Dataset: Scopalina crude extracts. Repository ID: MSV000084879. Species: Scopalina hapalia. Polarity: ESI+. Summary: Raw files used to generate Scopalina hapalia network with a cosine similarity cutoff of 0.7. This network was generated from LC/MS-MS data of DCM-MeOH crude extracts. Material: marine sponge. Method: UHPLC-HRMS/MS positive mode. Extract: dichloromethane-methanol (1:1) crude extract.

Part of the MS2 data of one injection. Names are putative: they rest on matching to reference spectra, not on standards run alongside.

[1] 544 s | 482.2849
57.0333:403[C3H5O+] 57.0704:229[C4H9+] 62.0598:772[C2H8NO+] 67.0540:499[C5H7+] 69.0703:383[C5H9+] 71.0492:159[C4H7O+] 71.0860:144[C5H11+] 79.0544:145[C6H7+] 81.0699:823[C6H9+] 83.0853:328[C6H11+] 93.0705:238[C7H9+] 95.0856:999[C7H11+] 97.1015:252[C7H13+] 98.9846:652[H4O4P+] 103.0395:270[C4H7O3+] 109.1018:525[C8H13+] 111.1172:141[C8H15+] 123.1160:236[C9H15+] 133.0487:131[C5H9O4+] 135.1163:149[C10H15+] 155.0100:372[C3H8O5P+] 173.0201:298[C3H10O6P+] 184.0731:234[C5H15NO4P+] 217.1958:154[C16H25+] 235.2078:126 239.2377:171[C16H31O+] 309.2428:246[C19H33O3+] 479.2841:127
Result: The ion is C22H45NO8P+.

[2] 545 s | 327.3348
55.0543:171[C4H7+] 57.0700:253[C4H9+] 59.0490:66[C3H7O+] 67.0544:78[C5H7+] 69.0698:54[C5H9+] 71.0856:103[C5H11+] 72.0805:999[C4H10N+] 81.0702:71[C6H9+] 83.0855:52[C6H11+] 85.1011:82[C6H13+] 91.0545:52[C7H7+] 95.0859:75[C7H11+] 98.9845:77 105.0698:41[C8H9+] 109.1012:51[C8H13+] 136.9318:35 256.2639:62[C16H34NO+ (C4H9N lost)] 310.3111:60[C20H40NO+ (NH3 lost)]
Result: Likely formula C20H42N2O ([M+H]+, ion C20H43N2O+).
Structure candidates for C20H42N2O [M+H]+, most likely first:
palmitoylputrescine, CCCCCCCCCCCCCCCC(=O)NCCCCN (0.15)
something else (0.85)

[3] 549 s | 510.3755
71.0852:26[C5H11+] 75.0437:35[C3H7O2+] 86.0960:39[C5H12N+] 98.9842:36 104.1069:134[C5H14NO+] 184.0735:94[C9H12O4+•] 196.1328:203[C11H18NO2+] 197.1363:21 226.1446:57[C12H20NO3+] 456.3460:21 474.3566:90[C29H48NO4+ (2 H2O lost)] 475.3634:26 492.3680:645[C29H50NO5+ (H2O lost)] 493.3718:192 494.3750:37 510.3786:999[C29H52NO6+ (precursor)]
Result: The ion is C29H52NO6+.
Structure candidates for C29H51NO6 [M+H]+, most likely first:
CCCCCCCCCCCCCCCCCC1(C)OC(=O)C(CN2C(=O)CCC2C(=O)OC)C1O (0.11)
CCCCCCCC(O)CCCCCCC(C(=O)O)C(O)CCC1(O)CC(CC2=CCN=C2)CC1O (0.07)
something else (0.82)

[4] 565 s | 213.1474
45.0338:64[C2H5O+] 53.0386:197[C4H5+] 55.0543:999[C4H7+] 57.0698:148[C4H9+] 67.0542:180[C5H7+] 69.0702:80[C5H9+] 70.0650:68 79.0539:194[C6H7+] 81.0697:182[C6H9+] 83.0487:59[C5H7O+] 90.9029:75 91.0546:265[C7H7+] 92.0586:34 93.0698:213[C7H9+] 95.0493:69[C6H7O+] 95.0853:44[C7H11+] 97.0650:256[C6H9O+] 105.0458:38 105.0707:141[C8H9+] 107.0480:41 107.0847:92[C8H11+] 109.0650:60[C7H9O+] 111.0453:105 125.0600:212[C7H9O2+ (C5H12O lost)] 135.0801:45[C9H11O+ (C3H10O2 lost)] 135.1182:41 138.0677:37 144.9350:58
Result: Likely formula C12H20O3 ([M+H]+, ion C12H21O3+).

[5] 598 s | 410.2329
55.0543:146 57.0700:118 67.0541:327 69.0697:165 79.0541:299[C6H7+] 81.0698:402[C6H9+] 91.0543:349[C7H7+] 93.0701:381[C7H9+] 95.0857:263[C7H11+] 105.0701:297[C8H9+] 107.0855:188[C8H11+] 117.0701:229[C9H9+] 119.0858:280[C9H11+] 121.1015:147[C9H13+] 126.0221:999[C2H8NO3S+] 131.0857:295[C10H11+] 133.1016:240[C10H13+] 135.1169:136[C10H15+] 141.0692:111[C11H9+] 145.1015:241[C11H13+] 147.1166:238[C11H15+] 159.1170:176[C12H15+] 161.1320:167[C12H17+] 173.1319:133[C13H17+] 175.1482:155[C13H19+] 187.1483:173[C14H19+] 201.1644:124[C15H21+] 267.2112:120[C20H27+]
Result: C22H35NO4S, [M+H]+: FA 20:5 amide of taurine or an isomer (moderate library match).

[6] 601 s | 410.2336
55.0539:181 67.0540:343 69.0700:193 79.0539:355[C6H7+] 81.0696:491[C6H9+] 91.0542:393[C7H7+] 93.0701:495[C7H9+] 95.0858:391[C7H11+] 105.0704:303[C8H9+] 107.0856:197[C8H11+] 109.1012:139[C8H13+] 117.0702:152[C9H9+] 119.0856:298[C9H11+] 121.1012:204[C9H13+] 126.0221:999[C2H8NO3S+] 131.0858:298[C10H11+] 133.1013:283[C10H13+] 135.1173:170[C10H15+] 145.1011:279[C11H13+] 147.1168:215[C11H15+] 159.1171:256[C12H15+] 161.1323:198[C12H17+] 171.1172:129[C13H15+] 173.1321:196[C13H17+] 175.1485:155[C13H19+] 183.1169:121[C14H15+] 187.1485:167[C14H19+] 201.1642:125[C15H21+]
Result: Tentative: FA 20:5 amide of taurine (C22H35NO4S, [M+H]+).

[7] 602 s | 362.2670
55.0544:667[C4H7+] 57.0699:283[C4H9+] 67.0540:905[C5H7+] 69.0694:512[C5H9+] 70.0650:237[C4H8N+] 72.0813:246[C4H10N+] 79.0535:291[C6H7+] 81.0695:999[C6H9+] 82.0649:144[C5H8N+] 83.0728:223 85.0635:151 91.0547:433[C7H7+] 93.0703:516[C7H9+] 94.0655:291[C6H8N+] 95.0487:197[C6H7O+] 95.0602:608 95.0857:692[C7H11+] 105.0702:338[C8H9+] 107.0863:173[C8H11+] 108.0814:310[C7H10N+] 119.0854:241[C9H11+] 121.0646:178[C8H9O+] 122.0961:271[C8H12N+] 136.1120:178[C9H14N+] 138.0924:150[C8H12NO+] 149.0974:208 236.2012:318[C15H26NO+] 320.2578:323[C20H34NO2+ (C2H2O lost)]
Result: The ion is C22H36NO3+.

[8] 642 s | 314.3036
55.0542:326[C4H7+] 56.0497:40 57.0701:651[C4H9+] 58.0653:999[C3H8N+] 67.0543:63[C5H7+] 69.0701:179[C5H9+] 70.0655:104[C4H8N+] 71.0725:76 71.0860:125[C5H11+] 72.0811:184[C4H10N+] 81.0700:71[C6H9+] 83.0857:116[C6H11+] 84.0812:102[C5H10N+] 85.1019:49[C6H13+] 86.0604:74[C4H8NO+] 91.0546:51[C7H7+] 95.0486:35 95.0855:50[C7H11+] 98.0960:34 98.9846:36 100.0755:73[C5H10NO+] 117.0703:70 131.0855:46 133.1012:38 252.2695:54[C17H34N+ (C2H6O2 lost)] 254.2840:225[C17H36N+ (C2H4O2 lost)] 268.3001:479[C18H38N+ (CH2O2 lost)] 269.3042:127
Result: Likely formula C19H39NO2 ([M+H]+, ion C19H40NO2+).

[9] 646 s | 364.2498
45.0337:113 55.0543:400[C4H7+] 57.0701:487[C4H9+] 58.0523:38 59.0496:66 67.0544:182[C5H7+] 69.0698:597[C5H9+] 70.0726:38 71.0607:38 71.0859:167[C5H11+] 72.0802:40 79.0541:91 81.0696:566[C6H9+] 82.0734:40 83.0854:358[C6H11+] 85.0650:63 85.1018:85[C6H13+] 89.0594:58 93.0705:46[C7H9+] 95.0860:717[C7H11+] 96.0816:36 96.0890:60 97.1015:49[C7H13+] 108.0116:147[C2H6NO2S+] 109.1015:304[C8H13+] 123.1173:50[C9H15+] 126.0222:999[C2H8NO3S+] 128.0177:63
Result: C18H37NO4S, [M+H]+: Tau-C16:0 or an isomer (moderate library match). CCCCCCCCCCCCCCCC(=O)NCCS(=O)(=O)O The spectrum does not place double bonds or branches.

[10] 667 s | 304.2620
53.0389:66[C4H5+] 55.0544:578[C4H7+] 57.0698:270[C4H9+] 67.0542:887[C5H7+] 69.0698:360[C5H9+] 79.0543:707[C6H7+] 81.0698:695[C6H9+] 83.0857:88[C6H11+] 84.0797:80 91.0548:999[C7H7+] 93.0700:856[C7H9+] 95.0858:349[C7H11+] 103.0543:65[C8H7+] 105.0702:662[C8H9+] 107.0858:226[C8H11+] 109.1012:105[C8H13+] 117.0701:122[C9H9+] 119.0860:400[C9H11+] 121.1013:188[C9H13+] 128.0625:70 129.0702:158[C10H9+] 131.0857:200[C10H11+] 133.1014:276[C10H13+] 135.1159:76[C10H15+] 143.0852:96[C11H11+] 145.1012:153[C11H13+] 147.1168:126[C11H15+] 171.1164:69
Result: The ion is C20H34NO+.

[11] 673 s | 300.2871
45.0339:80[C2H5O+] 45.0543:31 55.0540:97[C4H7+] 57.0698:687[C4H9+] 58.0731:99 62.0601:999[C2H8NO+] 67.0545:183[C5H7+] 69.0702:102[C5H9+] 71.0854:152[C5H11+] 79.0542:40[C6H7+] 81.0701:217[C6H9+] 85.1017:43[C6H13+] 91.0543:70[C7H7+] 93.0694:59[C7H9+] 95.0852:131[C7H11+] 102.0923:45[C5H12NO+] 105.0684:32 107.0856:47[C8H11+] 109.1007:61[C8H13+] 119.0860:45[C9H11+] 121.1007:35 133.1009:40
Result: Lipid: NAE 16:0 (C18H37NO2, [M+H]+).

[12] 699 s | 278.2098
107.0728:35 134.0602:102[C8H8NO+] 150.0554:145[C8H8NO2+] 151.0628:999[C8H9NO2+•] 152.0661:110 166.0867:268[C9H12NO2+] 167.0902:33 201.0465:38 219.0569:61
Result: C17H27NO2, seen as [M+H]+. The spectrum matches 2-Ethylhexyl 4-(dimethylamino)benzoate, c1cc(C(=O)OCC(CC)CCCC)ccc1N(C)C (MSI level 2). Ambiguous: Terbucarb (CNC(=O)Oc1c(C(C)(C)C)cc(C)cc1C(C)(C)C) fits too.

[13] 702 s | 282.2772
55.0180:86[C3H3O+] 55.0542:999[C4H7+] 56.0578:53 57.0700:693[C4H9+] 58.0732:54 59.0493:45[C3H7O+] 67.0544:138[C5H7+] 69.0698:701[C5H9+] 70.0645:52[C4H8N+] 70.0728:40 71.0853:99[C5H11+] 72.0447:70[C3H6NO+] 79.0542:105[C6H7+] 81.0700:173[C6H9+] 83.0488:44[C5H7O+] 83.0855:331[C6H11+] 86.0598:88[C4H8NO+] 86.0961:67[C5H12N+] 91.0545:53[C7H7+] 93.0704:101[C7H9+] 95.0857:127[C7H11+] 97.0651:67[C6H9O+] 97.1014:63[C7H13+] 100.0767:82[C5H10NO+] 111.0803:46[C7H11O+] 202.0498:45 219.0576:43 220.0592:37
Result: The ion is C18H36NO+. Likely class: Fatty Acyls.

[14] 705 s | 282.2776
45.0329:54[C2H5O+] 53.0385:55[C4H5+] 55.0179:130[C3H3O+] 55.0543:999[C4H7+] 56.0582:43 57.0700:559[C4H9+] 59.0500:53[C3H7O+] 67.0540:107[C5H7+] 69.0699:587[C5H9+] 70.0730:34 71.0856:83[C5H11+] 72.0444:47[C3H6NO+] 72.0801:42[C4H10N+] 73.0286:56 79.0547:58[C6H7+] 81.0699:113[C6H9+] 83.0500:46[C5H7O+] 83.0848:193[C6H11+] 84.0807:49[C5H10N+] 86.0597:104[C4H8NO+] 93.0699:125[C7H9+] 95.0853:123[C7H11+] 97.0641:54[C6H9O+] 97.1000:88 100.0758:38 111.0786:42 219.0565:42 220.0600:93
Result: Likely formula C18H35NO ([M+H]+, ion C18H36NO+).
